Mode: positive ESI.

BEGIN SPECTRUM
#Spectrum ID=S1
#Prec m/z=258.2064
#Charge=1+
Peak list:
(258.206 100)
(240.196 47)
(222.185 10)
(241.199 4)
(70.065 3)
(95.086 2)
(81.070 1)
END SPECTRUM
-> Ion C14H28NO3+, likely [M+H]+ of C14H27NO3; structure open. RT = 2.6 min.
Fragment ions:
- m/z 258.206 C14H28NO3+ precursor
- m/z 240.196 C14H26NO2+ (H2O lost)
- m/z 222.185 C14H24NO+ (2 H2O lost)
- m/z 95.086 C7H11+
- m/z 70.065 C4H8N+
Ranked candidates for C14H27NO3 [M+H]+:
- CC1NC(CCCCCCCC(=O)O)CCC1O, p=21%
- none of these, p=79%

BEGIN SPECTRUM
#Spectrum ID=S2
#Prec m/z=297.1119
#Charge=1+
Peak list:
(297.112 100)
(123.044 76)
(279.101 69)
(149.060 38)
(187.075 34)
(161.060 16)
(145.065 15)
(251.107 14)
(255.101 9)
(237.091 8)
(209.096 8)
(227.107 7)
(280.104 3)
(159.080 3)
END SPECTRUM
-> Composition C18H17O4+; not identified further. RT = 2.6 min.
Fragment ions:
- m/z 297.112 C18H17O4+ precursor
- m/z 279.101 C18H15O3+ (H2O lost)
- m/z 255.101 C16H15O3+ (C2H2O lost)
- m/z 251.107 C17H15O2+ (CH2O2 lost)
- m/z 237.091 C16H13O2+ (C2H4O2 lost)
- m/z 227.107 C15H15O2+ (C3H2O2 lost)
- m/z 209.096 C15H13O+ (C3H4O3 lost)
- m/z 187.075 C12H11O2+
- m/z 161.060 C10H9O2+
- m/z 149.060 C9H9O2+
- m/z 145.065 C10H9O+
- m/z 123.044 C7H7O2+

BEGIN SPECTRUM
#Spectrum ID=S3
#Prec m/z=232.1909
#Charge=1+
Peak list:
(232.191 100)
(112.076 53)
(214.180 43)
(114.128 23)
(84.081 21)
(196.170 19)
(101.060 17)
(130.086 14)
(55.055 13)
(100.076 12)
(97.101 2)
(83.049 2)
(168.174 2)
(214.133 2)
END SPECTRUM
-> Ion C12H26NO3+, likely [M+H]+ of C12H25NO3; structure open. RT = 2.6 min.
Fragment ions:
- m/z 232.191 C12H26NO3+ precursor
- m/z 214.180 C12H24NO2+ (H2O lost)
- m/z 196.170 C12H22NO+ (2 H2O lost)
- m/z 130.086 C6H12NO2+
- m/z 114.128 C7H16N+
- m/z 112.076 C6H10NO+
- m/z 101.060 C5H9O2+
- m/z 100.076 C5H10NO+
- m/z 97.101 C7H13+
- m/z 84.081 C5H10N+
- m/z 83.049 C5H7O+
- m/z 55.055 C4H7+

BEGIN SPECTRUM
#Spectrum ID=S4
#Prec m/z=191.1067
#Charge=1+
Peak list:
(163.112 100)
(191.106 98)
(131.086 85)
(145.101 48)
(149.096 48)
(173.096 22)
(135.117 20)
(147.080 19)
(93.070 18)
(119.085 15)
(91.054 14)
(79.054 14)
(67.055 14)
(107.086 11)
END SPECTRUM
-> Composition C12H15O2+; not identified further. RT = 2.6 min.
Fragment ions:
- m/z 191.106 C12H15O2+ precursor
- m/z 173.096 C12H13O+ (H2O lost)
- m/z 163.112 C11H15O+ (CO lost)
- m/z 149.096 C10H13O+ (C2H2O lost)
- m/z 147.080 C10H11O+ (C2H4O lost)
- m/z 145.101 C11H13+ (CH2O2 lost)
- m/z 135.117 C10H15+ (C2O2 lost)
- m/z 131.086 C10H11+ (C2H4O2 lost)
- m/z 119.085 C9H11+ (C3H4O2 lost)
- m/z 107.086 C8H11+ (C4H4O2 lost)
- m/z 93.070 C7H9+ (C5H6O2 lost)
- m/z 91.054 C7H7+
- m/z 79.054 C6H7+
- m/z 67.055 C5H7+

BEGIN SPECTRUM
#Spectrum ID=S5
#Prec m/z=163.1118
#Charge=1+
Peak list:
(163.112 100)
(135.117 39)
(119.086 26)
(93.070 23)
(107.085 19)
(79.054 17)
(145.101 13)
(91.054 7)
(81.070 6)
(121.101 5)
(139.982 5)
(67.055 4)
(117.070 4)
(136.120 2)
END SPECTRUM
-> Composition C11H15O+; not identified further. RT = 2.6 min.
Fragment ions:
- m/z 163.112 C11H15O+ precursor
- m/z 145.101 C11H13+ (H2O lost)
- m/z 135.117 C10H15+ (CO lost)
- m/z 121.101 C9H13+ (C2H2O lost)
- m/z 119.086 C9H11+ (C2H4O lost)
- m/z 117.070 C9H9+ (C2H6O lost)
- m/z 107.085 C8H11+ (C3H4O lost)
- m/z 93.070 C7H9+ (C4H6O lost)
- m/z 91.054 C7H7+ (C4H8O lost)
- m/z 81.070 C6H9+ (C5H6O lost)
- m/z 79.054 C6H7+ (C5H8O lost)
- m/z 67.055 C5H7+ (C6H8O lost)

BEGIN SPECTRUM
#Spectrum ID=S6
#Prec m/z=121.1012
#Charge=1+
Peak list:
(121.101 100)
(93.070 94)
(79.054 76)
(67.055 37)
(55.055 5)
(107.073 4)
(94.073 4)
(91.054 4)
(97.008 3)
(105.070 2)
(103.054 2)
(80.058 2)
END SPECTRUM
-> Composition C9H13+; not identified further. RT = 2.7 min.
Fragment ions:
- m/z 121.101 C9H13+ precursor
- m/z 93.070 C7H9+ (C2H4 lost)
- m/z 91.054 C7H7+ (C2H6 lost)
- m/z 79.054 C6H7+ (C3H6 lost)
- m/z 67.055 C5H7+ (C4H6 lost)
- m/z 55.055 C4H7+ (C5H6 lost)

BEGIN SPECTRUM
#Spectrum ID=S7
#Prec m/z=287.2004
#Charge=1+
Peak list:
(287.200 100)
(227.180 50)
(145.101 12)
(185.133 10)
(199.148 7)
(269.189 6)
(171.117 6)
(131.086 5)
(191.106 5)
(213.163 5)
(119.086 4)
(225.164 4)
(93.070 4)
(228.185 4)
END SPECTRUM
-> Composition C19H27O2+; not identified further. RT = 2.7 min.
Fragment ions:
- m/z 287.200 C19H27O2+ precursor
- m/z 269.189 C19H25O+ (H2O lost)
- m/z 227.180 C17H23+ (C2H4O2 lost)
- m/z 225.164 C17H21+ (C2H6O2 lost)
- m/z 213.163 C16H21+ (C3H6O2 lost)
- m/z 199.148 C15H19+ (C4H8O2 lost)
- m/z 191.106 C12H15O2+ (C7H12 lost)
- m/z 185.133 C14H17+
- m/z 171.117 C13H15+
- m/z 145.101 C11H13+
- m/z 131.086 C10H11+
- m/z 119.086 C9H11+
- m/z 93.070 C7H9+

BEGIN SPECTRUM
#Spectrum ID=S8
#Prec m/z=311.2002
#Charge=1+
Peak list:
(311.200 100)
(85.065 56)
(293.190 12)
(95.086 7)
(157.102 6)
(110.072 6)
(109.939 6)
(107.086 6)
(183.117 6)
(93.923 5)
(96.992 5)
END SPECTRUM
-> Composition C21H27O2+; not identified further. RT = 2.7 min.
Fragment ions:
- m/z 311.200 C21H27O2+ precursor
- m/z 293.190 C21H25O+ (H2O lost)
- m/z 183.117 C14H15+
- m/z 157.102 C12H13+
- m/z 107.086 C8H11+
- m/z 95.086 C7H11+
- m/z 85.065 C5H9O+
Ranked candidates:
- CC(=O)C1CCC2C3C=CC4=CC(=O)C=CC4(C)C3CCC12C as [M+H]+, p=19%
- 6-Ketoprogesterone, CC(=O)C1CCC2C3CC(=O)C4=CC(=O)CCC4(C)C3CCC12C as [M+H-H2O]+, p=11%
- CC(=O)C1CCC2C3C=CC4=CC(=O)C(O)CC4(C)C3CCC12C as [M+H-H2O]+, p=8%
- CC(=O)C1CCC2C3C=CC4=CC(=O)CCC4(C)C3C(O)CC12C as [M+H-H2O]+, p=5%
- none of these, p=57%

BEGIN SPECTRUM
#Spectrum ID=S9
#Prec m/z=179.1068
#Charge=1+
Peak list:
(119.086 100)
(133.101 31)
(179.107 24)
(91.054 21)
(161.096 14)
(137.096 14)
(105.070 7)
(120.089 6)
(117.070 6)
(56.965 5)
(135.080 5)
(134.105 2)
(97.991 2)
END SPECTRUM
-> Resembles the [M+H-H2O]+ spectrum of 3-hydroxy-4,6-nonadienoic acid (CCC=CC=CC(O)CC(=O)O, m/z 153.0910); the precursor differs by +C2H2. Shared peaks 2, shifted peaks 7. That gives C11H15O2+. Likely change: C2H2 more (two carbons and a double bond). The scaffold is a hypothesis. RT = 2.7 min.
Fragment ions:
- m/z 179.107 C11H15O2+ precursor
- m/z 161.096 C11H13O+ (H2O lost)
- m/z 137.096 C9H13O+ (C2H2O lost)
- m/z 135.080 C9H11O+ (C2H4O lost)
- m/z 133.101 C10H13+ (CH2O2 lost)
- m/z 119.086 C9H11+ (C2H4O2 lost)
- m/z 117.070 C9H9+ (C2H6O2 lost)
- m/z 105.070 C8H9+ (C3H6O2 lost)
- m/z 91.054 C7H7+ (C4H8O2 lost)

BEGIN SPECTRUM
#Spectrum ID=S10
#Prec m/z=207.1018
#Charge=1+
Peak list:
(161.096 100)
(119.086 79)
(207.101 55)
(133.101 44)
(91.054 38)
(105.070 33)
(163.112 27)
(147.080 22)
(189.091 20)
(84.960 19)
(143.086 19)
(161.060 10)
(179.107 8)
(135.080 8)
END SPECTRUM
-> Composition C12H15O3+; not identified further. RT = 2.7 min.
Fragment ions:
- m/z 207.101 C12H15O3+ precursor
- m/z 189.091 C12H13O2+ (H2O lost)
- m/z 179.107 C11H15O2+ (CO lost)
- m/z 163.112 C11H15O+ (CO2 lost)
- m/z 161.096 C11H13O+ (CH2O2 lost)
- m/z 161.060 C10H9O2+ (C2H6O lost)
- m/z 147.080 C10H11O+ (C2H4O2 lost)
- m/z 143.086 C11H11+ (CH2O2 + H2O lost)
- m/z 135.080 C9H11O+ (C3H4O2 lost)
- m/z 133.101 C10H13+ (C2H2O3 lost)
- m/z 119.086 C9H11+ (C3H4O3 lost)
- m/z 105.070 C8H9+
- m/z 91.054 C7H7+
Ranked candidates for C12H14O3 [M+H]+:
- 4-methyl-2-oxatricyclo[6.3.1.04,12]dodec-7-ene-3,9-dione, CC12CCC=C3C(=O)CCC(OC1=O)C32, p=8%
- 3a,4,5,6,9,10-hexahydro-1H-benzo[d][1]benzofuran-2,8-dione, O=C1C=C2CCCC3OC(=O)CC23CC1, p=8%
- CC12CCC(=O)C1C1(C=CC(=O)O1)CC2, p=6%
- none of these, p=78%

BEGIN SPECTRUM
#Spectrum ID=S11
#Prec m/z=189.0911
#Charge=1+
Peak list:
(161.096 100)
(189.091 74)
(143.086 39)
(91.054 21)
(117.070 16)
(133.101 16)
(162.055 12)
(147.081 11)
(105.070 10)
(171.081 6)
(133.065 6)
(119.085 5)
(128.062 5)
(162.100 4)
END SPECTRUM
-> Composition C12H13O2+; not identified further. RT = 2.7 min.
Fragment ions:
- m/z 189.091 C12H13O2+ precursor
- m/z 171.081 C12H11O+ (H2O lost)
- m/z 161.096 C11H13O+ (CO lost)
- m/z 147.081 C10H11O+ (C2H2O lost)
- m/z 143.086 C11H11+ (CH2O2 lost)
- m/z 133.101 C10H13+ (C2O2 lost)
- m/z 133.065 C9H9O+ (C3H4O lost)
- m/z 119.085 C9H11+ (C3H2O2 lost)
- m/z 117.070 C9H9+ (C3H4O2 lost)
- m/z 105.070 C8H9+ (C4H4O2 lost)
- m/z 91.054 C7H7+ (C5H6O2 lost)

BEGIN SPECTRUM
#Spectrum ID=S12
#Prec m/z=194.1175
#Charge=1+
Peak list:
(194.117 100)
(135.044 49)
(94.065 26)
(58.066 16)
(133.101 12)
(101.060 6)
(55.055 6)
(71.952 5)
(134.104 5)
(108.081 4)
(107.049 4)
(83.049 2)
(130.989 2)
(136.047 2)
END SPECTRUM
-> Composition C11H16NO2+; not identified further. RT = 2.7 min.
Fragment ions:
- m/z 194.117 C11H16NO2+ precursor
- m/z 135.044 C8H7O2+ (C3H9N lost)
- m/z 133.101 C10H13+ (CH3NO2 lost)
- m/z 108.081 C7H10N+ (C4H6O2 lost)
- m/z 107.049 C7H7O+ (C4H9NO lost)
- m/z 101.060 C5H9O2+ (C6H7N lost)
- m/z 94.065 C6H8N+
- m/z 83.049 C5H7O+
- m/z 58.066 C3H8N+
- m/z 55.055 C4H7+
Ranked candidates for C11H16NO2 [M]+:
- (4-carboxyphenyl)methyl-trimethylazanium, C[N+](C)(C)Cc1ccc(C(=O)O)cc1, p=18%
- (3-carboxyphenyl)methyl-trimethylazanium, C[N+](C)(C)Cc1cccc(C(=O)O)c1, p=4%
- none of these, p=78%

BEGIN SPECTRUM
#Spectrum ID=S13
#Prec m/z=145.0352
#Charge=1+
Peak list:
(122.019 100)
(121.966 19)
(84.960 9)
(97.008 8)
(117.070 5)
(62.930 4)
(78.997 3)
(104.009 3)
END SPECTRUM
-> Unknown. RT = 2.8 min

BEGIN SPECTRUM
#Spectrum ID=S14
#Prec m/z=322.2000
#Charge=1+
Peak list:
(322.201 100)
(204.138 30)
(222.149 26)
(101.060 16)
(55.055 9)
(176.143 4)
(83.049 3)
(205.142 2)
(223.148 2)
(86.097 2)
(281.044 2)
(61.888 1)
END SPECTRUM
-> Composition C18H28NO4+; not identified further. RT = 2.8 min.
Fragment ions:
- m/z 322.201 C18H28NO4+ precursor
- m/z 223.148 C17H19+ (CH9NO4 lost)
- m/z 222.149 C13H20NO2+
- m/z 204.138 C13H18NO+
- m/z 176.143 C12H18N+
- m/z 101.060 C5H9O2+
- m/z 86.097 C5H12N+
- m/z 83.049 C5H7O+
- m/z 55.055 C4H7+

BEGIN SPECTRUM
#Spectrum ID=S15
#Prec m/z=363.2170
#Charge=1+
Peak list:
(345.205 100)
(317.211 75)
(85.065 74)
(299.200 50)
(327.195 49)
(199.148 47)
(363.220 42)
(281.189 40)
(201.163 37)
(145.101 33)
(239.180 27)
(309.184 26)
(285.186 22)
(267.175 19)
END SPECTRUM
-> Ion C21H31O5+, likely [M+H]+ of C21H30O5; structure open. RT = 2.9 min.
Fragment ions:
- m/z 363.220 C21H31O5+ precursor
- m/z 345.205 C21H29O4+ (H2O lost)
- m/z 327.195 C21H27O3+ (2 H2O lost)
- m/z 317.211 C20H29O3+ (CH2O2 lost)
- m/z 309.184 C21H25O2+ (3 H2O lost)
- m/z 299.200 C20H27O2+ (CH2O2 + H2O lost)
- m/z 285.186 C19H25O2+ (C2H6O3 lost)
- m/z 281.189 C20H25O+ (CH6O4 lost)
- m/z 267.175 C19H23O+ (C2H8O4 lost)
- m/z 239.180 C18H23+
- m/z 201.163 C15H21+
- m/z 199.148 C15H19+
- m/z 145.101 C11H13+
- m/z 85.065 C5H9O+
Ranked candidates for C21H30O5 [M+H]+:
- 5beta-Dihydroaldosterone, CC12CCC(=O)CC1CCC1C2C(O)CC2(C=O)C(C(=O)CO)CCC12, p=10%
- CC(=O)C1CCC2C3CCC4CC(=O)CCC4(C)C3C(O)CC12C(=O)O, p=5%
- none of these, p=85%

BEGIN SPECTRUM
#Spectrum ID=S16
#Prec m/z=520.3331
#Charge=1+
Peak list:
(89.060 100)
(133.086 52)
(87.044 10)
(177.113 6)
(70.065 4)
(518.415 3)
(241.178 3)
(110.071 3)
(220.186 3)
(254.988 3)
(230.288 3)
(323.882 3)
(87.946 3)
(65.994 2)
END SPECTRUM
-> [M+NH4]+ of C22H46O12: undecaethylene glycol, OCCOCCOCCOCCOCCOCCOCCOCCOCCOCCOCCO. RT = 2.9 min.
Fragment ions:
- m/z 177.113 C8H17O4+ (*CCOCCOCCOCCO)
- m/z 133.086 C6H13O3+ (*CCOCCOCCO)
- m/z 89.060 C4H9O2+ (*CCOCCO)
- m/z 87.044 C4H7O2+
Ranked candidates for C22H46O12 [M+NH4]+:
- undecaethylene glycol, OCCOCCOCCOCCOCCOCCOCCOCCOCCOCCOCCO, p=94%
- none of these, p=6%

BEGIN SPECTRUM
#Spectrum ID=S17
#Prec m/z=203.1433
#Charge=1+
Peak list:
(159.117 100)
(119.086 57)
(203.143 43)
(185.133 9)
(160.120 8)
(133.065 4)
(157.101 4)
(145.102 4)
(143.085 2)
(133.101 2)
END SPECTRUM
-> Composition C14H19O+; not identified further. May be an in-source fragment. RT = 2.9 min.
Fragment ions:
- m/z 203.143 C14H19O+ precursor
- m/z 185.133 C14H17+ (H2O lost)
- m/z 159.117 C12H15+ (C2H4O lost)
- m/z 157.101 C12H13+ (C2H6O lost)
- m/z 145.102 C11H13+ (C3H6O lost)
- m/z 133.065 C9H9O+ (C5H10 lost)
- m/z 119.086 C9H11+ (C5H8O lost)

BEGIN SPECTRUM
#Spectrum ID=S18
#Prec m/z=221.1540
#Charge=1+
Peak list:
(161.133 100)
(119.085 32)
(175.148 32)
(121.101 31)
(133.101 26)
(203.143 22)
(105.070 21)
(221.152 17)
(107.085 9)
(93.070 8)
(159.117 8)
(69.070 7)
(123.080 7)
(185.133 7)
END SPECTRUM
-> Composition C14H21O2+; not identified further. RT = 2.9 min.
Fragment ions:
- m/z 221.152 C14H21O2+ precursor
- m/z 203.143 C14H19O+ (H2O lost)
- m/z 185.133 C14H17+ (2 H2O lost)
- m/z 175.148 C13H19+ (CH2O2 lost)
- m/z 161.133 C12H17+ (C2H4O2 lost)
- m/z 159.117 C12H15+ (C2H6O2 lost)
- m/z 133.101 C10H13+ (C4H8O2 lost)
- m/z 123.080 C8H11O+ (C6H10O lost)
- m/z 121.101 C9H13+
- m/z 119.085 C9H11+
- m/z 107.085 C8H11+
- m/z 105.070 C8H9+
- m/z 93.070 C7H9+
- m/z 69.070 C5H9+

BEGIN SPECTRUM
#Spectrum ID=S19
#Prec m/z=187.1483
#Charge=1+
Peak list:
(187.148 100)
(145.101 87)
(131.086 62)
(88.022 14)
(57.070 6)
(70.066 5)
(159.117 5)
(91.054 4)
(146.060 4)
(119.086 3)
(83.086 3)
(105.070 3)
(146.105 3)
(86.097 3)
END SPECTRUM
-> Composition C14H19+; not identified further. RT = 2.9 min.
Fragment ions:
- m/z 187.148 C14H19+ precursor
- m/z 159.117 C12H15+ (C2H4 lost)
- m/z 145.101 C11H13+ (C3H6 lost)
- m/z 131.086 C10H11+ (C4H8 lost)
- m/z 91.054 C7H7+ (C7H12 lost)
- m/z 57.070 C4H9+

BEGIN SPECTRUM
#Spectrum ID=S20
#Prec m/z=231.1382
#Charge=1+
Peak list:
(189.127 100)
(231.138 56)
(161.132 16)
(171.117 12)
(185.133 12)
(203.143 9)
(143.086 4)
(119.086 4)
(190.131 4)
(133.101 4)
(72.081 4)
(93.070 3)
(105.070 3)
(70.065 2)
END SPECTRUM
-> Composition C15H19O2+; not identified further. RT = 3.0 min.
Fragment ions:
- m/z 231.138 C15H19O2+ precursor
- m/z 203.143 C14H19O+ (CO lost)
- m/z 189.127 C13H17O+ (C2H2O lost)
- m/z 185.133 C14H17+ (CH2O2 lost)
- m/z 171.117 C13H15+ (C2H4O2 lost)
- m/z 161.132 C12H17+ (C3H2O2 lost)
- m/z 143.086 C11H11+ (C4H8O2 lost)
- m/z 119.086 C9H11+

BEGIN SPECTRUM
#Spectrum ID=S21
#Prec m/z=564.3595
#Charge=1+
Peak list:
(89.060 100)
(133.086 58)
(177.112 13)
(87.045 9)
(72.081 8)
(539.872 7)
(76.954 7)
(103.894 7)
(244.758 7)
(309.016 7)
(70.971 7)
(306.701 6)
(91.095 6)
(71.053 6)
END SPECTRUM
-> [M+NH4]+ of C24H50O13: dodecaethylene glycol, OCCOCCOCCOCCOCCOCCOCCOCCOCCOCCOCCOCCO. RT = 3.0 min.
Fragment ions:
- m/z 177.112 C8H17O4+ (*CCOCCOCCOCCO)
- m/z 133.086 C6H13O3+ (*CCOCCOCCO)
- m/z 89.060 C4H9O2+ (*CCOCCO)
- m/z 87.045 C4H7O2+
Ranked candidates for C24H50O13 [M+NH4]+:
- dodecaethylene glycol, OCCOCCOCCOCCOCCOCCOCCOCCOCCOCCOCCOCCO, p=93%
- none of these, p=7%

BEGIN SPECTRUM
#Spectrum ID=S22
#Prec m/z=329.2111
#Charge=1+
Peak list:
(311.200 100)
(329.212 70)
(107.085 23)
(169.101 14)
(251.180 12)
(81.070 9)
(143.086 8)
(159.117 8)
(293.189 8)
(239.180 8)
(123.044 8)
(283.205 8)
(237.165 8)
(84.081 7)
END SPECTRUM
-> Composition C21H29O3+; not identified further. RT = 3.0 min.
Fragment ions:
- m/z 329.212 C21H29O3+ precursor
- m/z 311.200 C21H27O2+ (H2O lost)
- m/z 293.189 C21H25O+ (2 H2O lost)
- m/z 283.205 C20H27O+ (CH2O2 lost)
- m/z 251.180 C19H23+ (C2H6O3 lost)
- m/z 239.180 C18H23+ (C3H6O3 lost)
- m/z 237.165 C18H21+ (C3H8O3 lost)
- m/z 169.101 C13H13+
- m/z 159.117 C12H15+
- m/z 143.086 C11H11+
- m/z 123.044 C7H7O2+
- m/z 107.085 C8H11+
- m/z 81.070 C6H9+

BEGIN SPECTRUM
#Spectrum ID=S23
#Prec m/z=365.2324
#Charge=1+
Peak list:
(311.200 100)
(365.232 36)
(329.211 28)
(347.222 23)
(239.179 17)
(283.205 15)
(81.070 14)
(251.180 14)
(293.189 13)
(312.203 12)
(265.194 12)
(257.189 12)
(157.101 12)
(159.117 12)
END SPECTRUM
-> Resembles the [M+H]+ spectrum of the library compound (CC(CCC(=O)O)C1CCC2C3C(=O)C(O)C4CC(O)CCC4(C)C3CCC12C, m/z 407.2792); the precursor differs by -C3H6. 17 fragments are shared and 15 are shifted. Likely C21H32O5, observed as [M+H]+. The scaffold is a hypothesis. RT = 3.0 min.
Fragment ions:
- m/z 365.232 C21H33O5+ precursor
- m/z 347.222 C21H31O4+ (H2O lost)
- m/z 329.211 C21H29O3+ (2 H2O lost)
- m/z 311.200 C21H27O2+ (3 H2O lost)
- m/z 293.189 C21H25O+ (H8O4 lost)
- m/z 283.205 C20H27O+ (CH6O4 lost)
- m/z 265.194 C20H25+
- m/z 251.180 C19H23+
- m/z 239.179 C18H23+
- m/z 159.117 C12H15+
- m/z 157.101 C12H13+
- m/z 81.070 C6H9+

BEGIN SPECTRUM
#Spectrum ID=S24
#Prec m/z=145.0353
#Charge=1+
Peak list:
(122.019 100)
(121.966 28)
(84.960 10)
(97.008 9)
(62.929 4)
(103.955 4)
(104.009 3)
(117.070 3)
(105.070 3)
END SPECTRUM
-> Unknown. RT = 3.1 min

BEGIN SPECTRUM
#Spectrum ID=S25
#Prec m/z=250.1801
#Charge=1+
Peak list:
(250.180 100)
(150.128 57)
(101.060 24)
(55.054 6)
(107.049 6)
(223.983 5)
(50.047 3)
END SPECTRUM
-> Composition C15H24NO2+; not identified further. RT = 3.1 min.
Fragment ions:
- m/z 250.180 C15H24NO2+ precursor
- m/z 150.128 C10H16N+
- m/z 107.049 C7H7O+
- m/z 101.060 C5H9O2+
- m/z 55.054 C4H7+

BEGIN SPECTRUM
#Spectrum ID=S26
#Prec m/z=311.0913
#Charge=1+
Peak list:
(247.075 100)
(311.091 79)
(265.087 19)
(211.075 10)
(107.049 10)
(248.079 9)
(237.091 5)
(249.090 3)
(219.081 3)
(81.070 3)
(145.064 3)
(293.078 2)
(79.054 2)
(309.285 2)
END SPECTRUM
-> Ion C18H15O5+, likely [M+H]+ of C18H14O5; structure open. RT = 3.2 min.
Fragment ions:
- m/z 311.091 C18H15O5+ precursor
- m/z 265.087 C17H13O3+ (CH2O2 lost)
- m/z 247.075 C17H11O2+ (CH2O2 + H2O lost)
- m/z 237.091 C16H13O2+ (C2H2O3 lost)
- m/z 211.075 C14H11O2+
- m/z 107.049 C7H7O+

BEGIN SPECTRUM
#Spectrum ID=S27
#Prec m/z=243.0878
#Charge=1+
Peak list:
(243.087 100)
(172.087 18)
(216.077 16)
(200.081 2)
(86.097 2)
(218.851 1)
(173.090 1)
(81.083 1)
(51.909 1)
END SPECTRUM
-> [M+H]+ of C12H10N4O2: lumichrome, Cc1cc2nc3[nH]c(=O)[nH]c(=O)c3nc2cc1C. Likely class: Pteridines and derivatives. RT = 3.2 min.
Fragment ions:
- m/z 243.087 C12H11N4O2+ precursor
- m/z 216.077 C11H10N3O2+ (HCN lost)
- m/z 200.081 C11H10N3O+ (HNCO lost)
- m/z 172.087 C10H10N3+ (C2HNO2 lost)
Ranked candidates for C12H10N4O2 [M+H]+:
- lumichrome, Cc1cc2nc3[nH]c(=O)[nH]c(=O)c3nc2cc1C, p=92%
- none of these, p=8%

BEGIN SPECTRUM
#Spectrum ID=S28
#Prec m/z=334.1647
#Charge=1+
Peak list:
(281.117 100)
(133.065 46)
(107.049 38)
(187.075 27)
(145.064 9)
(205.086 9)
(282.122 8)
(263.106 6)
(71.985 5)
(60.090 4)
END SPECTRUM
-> Composition C18H24NO5+; not identified further. RT = 3.2 min.
Fragment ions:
- m/z 281.117 C18H17O3+ (2 H2O + NH3 lost)
- m/z 263.106 C18H15O2+ (H9NO3 lost)
- m/z 205.086 C12H13O3+
- m/z 187.075 C12H11O2+
- m/z 145.064 C10H9O+
- m/z 133.065 C9H9O+
- m/z 107.049 C7H7O+

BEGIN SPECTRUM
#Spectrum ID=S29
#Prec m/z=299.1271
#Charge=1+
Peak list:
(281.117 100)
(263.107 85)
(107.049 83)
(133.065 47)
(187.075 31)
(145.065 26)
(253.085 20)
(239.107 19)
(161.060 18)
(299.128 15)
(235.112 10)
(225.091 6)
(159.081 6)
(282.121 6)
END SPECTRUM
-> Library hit: Enterolactone; C18H18O4; [M+H]+; O=C1OCC(Cc2cccc(O)c2)C1Cc1cccc(O)c1. Regioisomers cannot be ruled out by MS2. RT = 3.2 min.
Fragment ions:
- m/z 299.128 C18H19O4+ precursor
- m/z 281.117 C18H17O3+ (H2O lost)
- m/z 263.107 C18H15O2+ (2 H2O lost)
- m/z 239.107 C16H15O2+ (C2H4O2 lost)
- m/z 235.112 C17H15O+ (CH2O2 + H2O lost)
- m/z 187.075 C12H11O2+
- m/z 161.060 C10H9O2+
- m/z 159.081 C11H11O+
- m/z 145.065 C10H9O+
- m/z 133.065 C9H9O+
- m/z 107.049 C7H7O+ (*Cc1cccc(O)c1)

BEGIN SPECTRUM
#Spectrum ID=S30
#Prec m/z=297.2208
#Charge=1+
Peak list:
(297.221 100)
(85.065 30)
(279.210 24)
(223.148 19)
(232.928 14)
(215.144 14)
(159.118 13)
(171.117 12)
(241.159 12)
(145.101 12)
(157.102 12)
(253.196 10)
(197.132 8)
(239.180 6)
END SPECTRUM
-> Composition C21H29O+; not identified further. Likely class: Steroids and steroid derivatives. RT = 3.3 min.
Fragment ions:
- m/z 297.221 C21H29O+ precursor
- m/z 279.210 C21H27+ (H2O lost)
- m/z 253.196 C19H25+ (C2H4O lost)
- m/z 241.159 C17H21O+ (C4H8 lost)
- m/z 239.180 C18H23+ (C3H6O lost)
- m/z 223.148 C17H19+ (C4H10O lost)
- m/z 215.144 C15H19O+ (C6H10 lost)
- m/z 197.132 C15H17+
- m/z 171.117 C13H15+
- m/z 159.118 C12H15+
- m/z 157.102 C12H13+
- m/z 145.101 C11H13+
- m/z 85.065 C5H9O+
Ranked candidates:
- 7-Dehydropregnenolone, CC(=O)C1CCC2C3=CC=C4CC(O)CCC4(C)C3CCC12C as [M+H-H2O]+, p=26%
- CC(=O)C1CCC2C3=CC=C4C=CCCC4(C)C3CCC12C as [M+H]+, p=18%
- none of these, p=56%

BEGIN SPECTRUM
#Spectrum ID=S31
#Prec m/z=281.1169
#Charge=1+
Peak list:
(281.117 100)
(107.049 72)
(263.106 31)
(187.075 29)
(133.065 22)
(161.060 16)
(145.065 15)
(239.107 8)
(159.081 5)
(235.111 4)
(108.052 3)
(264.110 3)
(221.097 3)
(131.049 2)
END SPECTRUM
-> Composition C18H17O3+; not identified further. RT = 3.3 min.
Fragment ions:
- m/z 281.117 C18H17O3+ precursor
- m/z 263.106 C18H15O2+ (H2O lost)
- m/z 239.107 C16H15O2+ (C2H2O lost)
- m/z 235.111 C17H15O+ (CH2O2 lost)
- m/z 187.075 C12H11O2+ (C6H6O lost)
- m/z 161.060 C10H9O2+
- m/z 159.081 C11H11O+
- m/z 145.065 C10H9O+
- m/z 133.065 C9H9O+
- m/z 107.049 C7H7O+

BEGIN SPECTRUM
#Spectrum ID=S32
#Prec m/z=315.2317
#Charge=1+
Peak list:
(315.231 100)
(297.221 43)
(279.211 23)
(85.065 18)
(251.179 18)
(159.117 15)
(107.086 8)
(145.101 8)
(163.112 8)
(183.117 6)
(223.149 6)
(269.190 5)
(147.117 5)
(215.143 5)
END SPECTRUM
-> Composition C21H31O2+; not identified further. RT = 3.3 min.
Fragment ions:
- m/z 315.231 C21H31O2+ precursor
- m/z 297.221 C21H29O+ (H2O lost)
- m/z 279.211 C21H27+ (2 H2O lost)
- m/z 269.190 C19H25O+ (C2H6O lost)
- m/z 251.179 C19H23+ (C2H8O2 lost)
- m/z 215.143 C15H19O+
- m/z 183.117 C14H15+
- m/z 163.112 C11H15O+
- m/z 159.117 C12H15+
- m/z 147.117 C11H15+
- m/z 145.101 C11H13+
- m/z 107.086 C8H11+
- m/z 85.065 C5H9O+

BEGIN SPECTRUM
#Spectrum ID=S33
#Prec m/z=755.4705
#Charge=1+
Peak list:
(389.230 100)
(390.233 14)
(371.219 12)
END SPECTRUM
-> Composition C42H68NaO10+; not identified further. Likely class: Fatty Acyls. RT = 3.3 min.
Fragment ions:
- m/z 389.230 C21H34NaO5+
- m/z 371.219 C21H32NaO4+

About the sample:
Species: Rattus
MS platform: Q Exactive
Preparation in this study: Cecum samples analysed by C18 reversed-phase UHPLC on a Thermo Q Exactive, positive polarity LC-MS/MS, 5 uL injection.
Material: cecum
Method: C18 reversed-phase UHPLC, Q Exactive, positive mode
Study: SEED - Rat Cecum
Tags: SEED, CMI, rat, cecum
MassIVE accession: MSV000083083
